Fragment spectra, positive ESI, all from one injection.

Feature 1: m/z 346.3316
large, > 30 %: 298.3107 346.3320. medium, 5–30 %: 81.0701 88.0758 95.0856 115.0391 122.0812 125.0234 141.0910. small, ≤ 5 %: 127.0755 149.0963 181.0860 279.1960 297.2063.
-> Best ion formula, uncertain: C20H44NO3+. (p = 0.58). tR 9.8 min.
Peaks:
81.0701: C6H9+
88.0758: C4H10NO+
95.0856: C7H11+
122.0812: C4H12NO3+
127.0755: C7H11O2+
141.0910: C8H13O2+
298.3107: C19H40NO+ loss of CH4O2
346.3320: C20H44NO3+ precursor

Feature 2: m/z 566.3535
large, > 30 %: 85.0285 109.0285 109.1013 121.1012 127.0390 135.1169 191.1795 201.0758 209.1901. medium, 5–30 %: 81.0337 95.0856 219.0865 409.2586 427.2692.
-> C27H52NO11+; most likely C27H48O11 as [M+NH4]+. No structure assigned. (p = 0.97). tR 9.9 min.
Peaks:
81.0337: C5H5O+
85.0285: C4H5O2+
95.0856: C7H11+
109.0285: C6H5O2+
109.1013: C8H13+
121.1012: C9H13+
127.0390: C6H7O3+
135.1169: C10H15+
191.1795: C14H23+
201.0758: C9H13O5+
209.1901: C14H25O+
219.0865: C9H15O6+

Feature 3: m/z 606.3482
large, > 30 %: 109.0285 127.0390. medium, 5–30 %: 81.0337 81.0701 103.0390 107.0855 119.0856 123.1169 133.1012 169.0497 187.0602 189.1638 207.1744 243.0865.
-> C29H52NO12+; most likely C29H48O12 as [M+NH4]+. No structure assigned. (p = 0.92). tR 9.9 min.
Peaks:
81.0337: C5H5O+
81.0701: C6H9+
103.0390: C4H7O3+
107.0855: C8H11+
109.0285: C6H5O2+
119.0856: C9H11+
123.1169: C9H15+
127.0390: C6H7O3+
133.1012: C10H13+
169.0497: C8H9O4+
187.0602: C8H11O5+
189.1638: C14H21+
207.1744: C14H23O+
243.0865: C11H15O6+

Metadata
Source given for the study: Ocean Environmental Samples
Mass spectrometer: Q Exactive
Sample metadata: method: Q Exactive LC-MS
Title: 220420 PlumesBlooms EnvMetabOrbi
